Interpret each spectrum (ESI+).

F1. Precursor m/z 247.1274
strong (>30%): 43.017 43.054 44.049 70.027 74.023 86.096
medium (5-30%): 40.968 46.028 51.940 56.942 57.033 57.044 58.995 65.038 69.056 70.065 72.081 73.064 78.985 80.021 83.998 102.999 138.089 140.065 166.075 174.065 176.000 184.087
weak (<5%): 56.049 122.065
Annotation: C10H19N2O5+; most likely C10H18N2O5 as [M+H]+. No structure assigned. Likely class: Carboxylic acids and derivatives. Eluted at 32 s.
Structure candidates for C10H18N2O5 [M+H]+, most likely first: beta-Aspartylleucine, CC(C)CC(NC(=O)CC(N)C(=O)O)C(=O)O 38%; Leu-Asp, CC(C)CC(N)C(=O)NC(CC(=O)O)C(=O)O 4%; something else 58%
Assigned peaks: 43.017 C2H3O+; 43.054 C3H7+; 44.049 C2H6N+; 46.028 CH4NO+; 56.049 C3H6N+; 57.033 C3H5O+; 57.044 C2H5N2+; 65.038 C5H5+; 70.027 C3H4NO+; 70.065 C4H8N+; 72.081 C4H10N+; 73.064 C4H9O+; 74.023 C2H4NO2+; 86.096 C5H12N+; 138.089 C8H12NO+

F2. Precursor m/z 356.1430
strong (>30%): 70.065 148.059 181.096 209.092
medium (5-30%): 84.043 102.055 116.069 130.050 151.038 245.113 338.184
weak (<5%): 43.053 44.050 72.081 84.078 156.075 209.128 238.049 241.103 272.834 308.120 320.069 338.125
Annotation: C15H22N3O7+; most likely C15H21N3O7 as [M+H]+. No structure assigned. Likely class: Polypeptides. Eluted at 33 s.
Structure candidates, most likely first: O=C(O)CCC(NC(=O)C1CCCN1C(=O)C1CCC(=O)N1)C(=O)O as [M+H]+ (in silico) 18%; Glu-Pro-Glu, NC(CCC(=O)O)C(=O)N1CCCC1C(=O)NC(CCC(=O)O)C(=O)O as [M+H-H2O]+ 4%; something else 78%
Assigned peaks: 70.065 C4H8N+; 84.043 C4H6NO+; 102.055 C4H8NO2+; 116.069 C5H10NO2+; 130.050 C5H8NO3+; 148.059 C5H10NO4+; 151.038 C8H7O3+; 181.096 C9H13N2O2+; 209.092 C10H13N2O3+; 245.113 C10H17N2O5+

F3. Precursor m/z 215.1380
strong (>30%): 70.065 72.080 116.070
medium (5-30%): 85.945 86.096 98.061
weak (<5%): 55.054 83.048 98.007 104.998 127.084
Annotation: Neutral formula C10H18N2O3 ([M+H]+); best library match Valylproline, SMILES CC(C)C(N)C(=O)N1CCCC1C(=O)O. Compound class: Carboxylic acids and derivatives. Eluted at 34 s.
Assigned peaks: 55.054 C4H7+; 70.065 C4H8N+ pyrrolinium (proline/pyrrolidine immonium); 72.080 C4H10N+ valine immonium; 86.096 C5H12N+; 116.070 C5H10NO2+ (*N1CCCC1C(=O)O)

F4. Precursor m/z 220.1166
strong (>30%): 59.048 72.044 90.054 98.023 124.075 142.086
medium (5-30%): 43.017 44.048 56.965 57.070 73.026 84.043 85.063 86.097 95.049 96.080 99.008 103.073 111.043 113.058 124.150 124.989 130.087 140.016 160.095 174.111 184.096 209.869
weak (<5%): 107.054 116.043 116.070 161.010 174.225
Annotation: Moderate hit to pantothenic acid, C(O)(C(=O)NCCC(=O)O)C(C)(C)CO; C9H17NO5 as [M+H]+. The formula is firmer than the structure. (Organic oxygen compounds / Organooxygen compounds). Eluted at 30 s.
Assigned peaks: 43.017 C2H3O+; 57.070 C4H9+; 59.048 C3H7O+; 72.044 C3H6NO+; 73.026 C3H5O2+; 85.063 C5H9O+; 86.097 C5H12N+; 90.054 C3H8NO2+; 95.049 C6H7O+; 96.080 C6H10N+; 98.023 C4H4NO2+; 113.058 C6H9O2+; 124.075 C7H10NO+ (C2H8O4 lost); 142.086 C7H12NO2+ (C2H6O3 lost); 160.095 C7H14NO3+ (C2H4O2 lost); 174.111 C8H16NO3+ (CH2O2 lost); 184.096 C9H14NO3+ (2 H2O lost)

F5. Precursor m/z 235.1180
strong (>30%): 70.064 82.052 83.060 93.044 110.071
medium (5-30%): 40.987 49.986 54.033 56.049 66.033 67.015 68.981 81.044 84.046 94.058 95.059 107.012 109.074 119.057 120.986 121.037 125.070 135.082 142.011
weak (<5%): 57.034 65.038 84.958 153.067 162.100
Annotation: Tentative: Cyclo(his-pro) (C11H14N4O2, [M+H]+), O=C1NC(Cc2cnc[nH]2)C(=O)N2CCCC12, or a close isomer. Class: Organic acids and derivatives / Carboxylic acids and derivatives. Eluted at 27 s.
Assigned peaks: 54.033 C3H4N+; 56.049 C3H6N+; 70.064 C4H8N+; 81.044 C4H5N2+; 83.060 C4H7N2+; 93.044 C5H5N2+; 95.059 C5H7N2+; 110.071 C5H8N3+; 121.037 C6H5N2O+; 125.070 C6H9N2O+

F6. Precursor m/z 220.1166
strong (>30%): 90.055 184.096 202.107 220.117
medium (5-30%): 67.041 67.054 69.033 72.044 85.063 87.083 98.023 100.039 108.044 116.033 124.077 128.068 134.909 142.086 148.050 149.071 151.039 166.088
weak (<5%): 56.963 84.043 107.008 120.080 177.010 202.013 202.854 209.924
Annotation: C9H17NO5, [M+H]+: pantothenic acid or an isomer (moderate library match). CC(C)(CO)C(O)C(=O)NCCC(=O)O. (Organooxygen compounds). Eluted at 30 s.
Assigned peaks: 72.044 C3H6NO+; 85.063 C5H9O+; 90.055 C3H8NO2+; 98.023 C4H4NO2+; 100.039 C4H6NO2+; 116.033 C4H6NO3+; 124.077 C7H10NO+ (C2H8O4 lost); 142.086 C7H12NO2+ (C2H6O3 lost); 184.096 C9H14NO3+ (2 H2O lost); 202.107 C9H16NO4+ (H2O lost); 220.117 C9H18NO5+ precursor

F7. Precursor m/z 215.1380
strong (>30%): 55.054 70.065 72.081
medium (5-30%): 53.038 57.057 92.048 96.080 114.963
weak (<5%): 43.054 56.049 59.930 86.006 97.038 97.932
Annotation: C10H19N2O3+; most likely C10H18N2O3 as [M+H]+. No structure assigned. Likely class: Carboxylic acids and derivatives. Eluted at 34 s.
Structure candidates for C10H18N2O3 [M+H]+, most likely first: Valylproline, CC(C)C(N)C(=O)N1CCCC1C(=O)O 15%; something else 85%
Assigned peaks: 53.038 C4H5+; 55.054 C4H7+; 70.065 C4H8N+; 72.081 C4H10N+; 92.048 C6H6N+; 96.080 C6H10N+; 97.038 C4H5N2O+

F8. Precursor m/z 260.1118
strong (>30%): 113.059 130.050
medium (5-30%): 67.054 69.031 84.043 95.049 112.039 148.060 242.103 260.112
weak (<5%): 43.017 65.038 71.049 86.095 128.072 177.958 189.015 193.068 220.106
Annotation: C11H18NO6+; most likely C11H17NO6 as [M+H]+. No structure assigned. Eluted at 35 s.
Assigned peaks: 65.038 C5H5+; 67.054 C5H7+; 71.049 C4H7O+; 84.043 C4H6NO+; 95.049 C6H7O+; 112.039 C5H6NO2+; 113.059 C6H9O2+; 130.050 C5H8NO3+; 148.060 C5H10NO4+; 242.103 C11H16NO5+ (H2O lost); 260.112 C11H18NO6+ precursor

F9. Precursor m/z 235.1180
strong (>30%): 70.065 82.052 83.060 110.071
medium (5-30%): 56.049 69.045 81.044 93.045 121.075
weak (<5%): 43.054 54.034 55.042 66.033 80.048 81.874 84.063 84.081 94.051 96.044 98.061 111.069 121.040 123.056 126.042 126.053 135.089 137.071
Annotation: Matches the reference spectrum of Cyclo(his-pro). Formula C11H14N4O2, ion [M+H]+, structure O=C1NC(Cc2cnc[nH]2)C(=O)N2CCCC12. Class: Carboxylic acids and derivatives. Eluted at 24 s.
Assigned peaks: 54.034 C3H4N+; 56.049 C3H6N+; 70.065 C4H8N+ pyrrolinium (proline/pyrrolidine immonium); 81.044 C4H5N2+ (*Cc1cnc[nH]1); 83.060 C4H7N2+ (*Cc1cnc[nH]1); 93.045 C5H5N2+; 98.061 C5H8NO+; 110.071 C5H8N3+ histidine immonium; 121.040 C6H5N2O+; 121.075 C7H9N2+; 123.056 C6H7N2O+; 137.071 C7H9N2O+ (C4H6N2O lost)

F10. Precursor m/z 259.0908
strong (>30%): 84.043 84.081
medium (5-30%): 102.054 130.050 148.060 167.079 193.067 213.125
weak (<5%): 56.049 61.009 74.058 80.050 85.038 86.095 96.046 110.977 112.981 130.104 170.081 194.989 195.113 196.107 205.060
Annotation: The ion is C10H15N2O6+. Likely class: Carboxylic acids and derivatives. Eluted at 26 s.
Assigned peaks: 84.043 C4H6NO+; 84.081 C5H10N+; 102.054 C4H8NO2+; 130.050 C5H8NO3+; 148.060 C5H10NO4+; 167.079 C8H11N2O2+ (C2H4O4 lost)

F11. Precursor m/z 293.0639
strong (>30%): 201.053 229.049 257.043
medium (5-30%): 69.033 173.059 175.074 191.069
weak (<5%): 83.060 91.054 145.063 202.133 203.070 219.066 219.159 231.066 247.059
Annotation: C14H13O7+; most likely C14H12O7 as [M+H]+. No structure assigned. Eluted at 36 s.
Assigned peaks: 69.033 C4H5O+; 145.063 C10H9O+; 173.059 C11H9O2+; 175.074 C11H11O2+; 191.069 C11H11O3+; 201.053 C12H9O3+ (C2H4O4 lost); 203.070 C12H11O3+ (C2H2O4 lost); 229.049 C13H9O4+ (CH2O2 + H2O lost); 257.043 C14H9O5+ (2 H2O lost)

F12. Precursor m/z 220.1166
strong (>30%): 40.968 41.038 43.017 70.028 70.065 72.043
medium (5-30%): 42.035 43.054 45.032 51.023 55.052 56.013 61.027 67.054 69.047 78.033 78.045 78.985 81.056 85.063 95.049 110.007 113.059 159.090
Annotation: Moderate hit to pantothenic acid, CC(C)(CO)C(O)C(=O)NCCC(=O)O; C9H17NO5 as [M+H]+. The formula is firmer than the structure. Compound class: Organooxygen compounds. Eluted at 30 s.
Assigned peaks: 41.038 C3H5+; 42.035 C2H4N+; 43.017 C2H3O+; 45.032 C2H5O+; 56.013 C2H2NO+; 67.054 C5H7+; 70.028 C3H4NO+; 72.043 C3H6NO+; 95.049 C6H7O+

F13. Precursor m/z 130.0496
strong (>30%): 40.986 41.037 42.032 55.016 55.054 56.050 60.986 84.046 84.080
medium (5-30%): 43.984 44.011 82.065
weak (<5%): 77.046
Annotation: The ion is C5H8NO3+. Eluted at 28 s.
Structure candidates, most likely first: Pyroglutamic acid, O=C1CCC(C(=O)O)N1 as [M+H]+ 36%; 5-oxopyrrolidine-3-carboxylic acid, O=C1CC(C(=O)O)CN1 as [M+H]+ 6%; glutamic acid, NC(CCC(=O)O)C(=O)O as [M+H-H2O]+ 5%; 5-imino-4-oxopentanoic acid, N=CC(=O)CCC(=O)O as [M+H]+ 4%; 4-imino-5-oxopentanoic acid, N=C(C=O)CCC(=O)O as [M+H]+ 3%; something else 46%
Assigned peaks: 41.037 C3H5+ (C2H3NO3 lost); 42.032 C2H4N+ (C3H4O3 lost); 44.011 CH2NO+ (C4H6O2 lost); 55.016 C3H3O+ (C2H5NO2 lost); 55.054 C4H7+ (CHNO3 lost); 56.050 C3H6N+ (C2H2O3 lost); 84.046 C4H6NO+ (CH2O2 lost)

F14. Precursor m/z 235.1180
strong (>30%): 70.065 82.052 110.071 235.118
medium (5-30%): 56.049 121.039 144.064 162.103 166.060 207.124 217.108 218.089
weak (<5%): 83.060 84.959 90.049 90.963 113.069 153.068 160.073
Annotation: The ion is C11H15N4O2+. Likely class: Carboxylic acids and derivatives. Eluted at 27 s.
Assigned peaks: 56.049 C3H6N+; 70.065 C4H8N+; 110.071 C5H8N3+; 121.039 C6H5N2O+; 162.103 C9H12N3+ (C2H3NO2 lost); 166.060 C7H8N3O2+ (C4H7N lost); 207.124 C10H15N4O+ (CO lost); 217.108 C11H13N4O+ (H2O lost); 218.089 C11H12N3O2+ (NH3 lost); 235.118 C11H15N4O2+ precursor

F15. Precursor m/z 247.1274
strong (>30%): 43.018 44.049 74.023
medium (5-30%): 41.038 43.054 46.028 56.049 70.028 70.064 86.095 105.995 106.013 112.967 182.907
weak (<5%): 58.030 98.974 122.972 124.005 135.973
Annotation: C10H19N2O5+; most likely C10H18N2O5 as [M+H]+. No structure assigned. Likely class: Carboxylic acids and derivatives. Eluted at 34 s.
Structure candidates for C10H18N2O5 [M+H]+, most likely first: beta-Aspartylleucine, CC(C)CC(NC(=O)CC(N)C(=O)O)C(=O)O 38%; Leu-Asp, CC(C)CC(N)C(=O)NC(CC(=O)O)C(=O)O 4%; something else 58%
Assigned peaks: 41.038 C3H5+; 43.018 C2H3O+; 43.054 C3H7+; 44.049 C2H6N+; 46.028 CH4NO+; 56.049 C3H6N+; 70.028 C3H4NO+; 70.064 C4H8N+; 74.023 C2H4NO2+; 86.095 C5H12N+; 106.013 C2H4NO4+

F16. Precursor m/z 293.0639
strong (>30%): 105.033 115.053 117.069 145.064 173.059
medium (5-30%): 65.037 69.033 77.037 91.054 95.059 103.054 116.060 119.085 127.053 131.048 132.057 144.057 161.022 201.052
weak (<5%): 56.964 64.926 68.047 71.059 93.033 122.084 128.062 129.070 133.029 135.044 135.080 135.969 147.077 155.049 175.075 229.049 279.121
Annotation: C14H13O7+; most likely C14H12O7 as [M+H]+. No structure assigned. Eluted at 36 s.
Assigned peaks: 65.037 C5H5+; 69.033 C4H5O+; 77.037 C6H5+; 91.054 C7H7+; 103.054 C8H7+; 105.033 C7H5O+; 115.053 C9H7+; 117.069 C9H9+; 127.053 C10H7+; 129.070 C10H9+; 131.048 C9H7O+; 135.044 C8H7O2+; 145.064 C10H9O+; 161.022 C9H5O3+; 173.059 C11H9O2+; 175.075 C11H11O2+; 201.052 C12H9O3+ (C2H4O4 lost)

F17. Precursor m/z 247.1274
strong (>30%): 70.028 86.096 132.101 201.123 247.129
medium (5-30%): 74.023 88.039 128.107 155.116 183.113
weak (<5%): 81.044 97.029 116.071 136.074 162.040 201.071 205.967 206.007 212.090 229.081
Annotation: C10H19N2O5+; most likely C10H18N2O5 as [M+H]+. No structure assigned. Eluted at 33 s.
Structure candidates for C10H18N2O5 [M+H]+, most likely first: beta-Aspartylleucine, CC(C)CC(NC(=O)CC(N)C(=O)O)C(=O)O 43%; Asp-Ile, CCC(C)C(NC(=O)C(N)CC(=O)O)C(=O)O 3%; something else 54%
Assigned peaks: 70.028 C3H4NO+; 74.023 C2H4NO2+; 86.096 C5H12N+; 88.039 C3H6NO2+; 128.107 C7H14NO+; 132.101 C6H14NO2+; 155.116 C8H15N2O+ (C2H4O4 lost); 183.113 C9H15N2O2+ (CH2O2 + H2O lost); 201.123 C9H17N2O3+ (CH2O2 lost); 212.090 C10H14NO4+ (H2O + NH3 lost); 247.129 C10H19N2O5+ precursor

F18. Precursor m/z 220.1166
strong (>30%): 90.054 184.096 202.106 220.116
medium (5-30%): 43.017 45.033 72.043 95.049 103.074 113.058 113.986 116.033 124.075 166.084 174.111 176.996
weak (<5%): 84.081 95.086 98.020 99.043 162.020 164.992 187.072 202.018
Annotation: [M+H]+, C9H17NO5, CC(C)(CO)C(O)C(=O)NCCC(=O)O, pantothenic acid [level 2]. Class: Organic oxygen compounds / Organooxygen compounds. Eluted at 28 s.
Assigned peaks: 72.043 C3H6NO+; 90.054 C3H8NO2+; 103.074 C5H11O2+ (*C(O)C(C)(C)CO); 116.033 C4H6NO3+ (*C(=O)NCCC(=O)O); 124.075 C7H10NO+ (C2H8O4 lost); 174.111 C8H16NO3+ (CH2O2 lost); 184.096 C9H14NO3+ (2 H2O lost); 202.106 C9H16NO4+ (H2O lost); 220.116 C9H18NO5+ precursor

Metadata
Organism: Penicillium atrosanguineum
Instrument: 6545 Q-TOF LC/MS
Extract: methanol 1:1
Genotype: wild type
Time: 11 days
Medium: PDB MP
Strain: 34669
Data set: Phoenicin switch: Penicillium atrosanguineum on various growth media dataset 2
Accession: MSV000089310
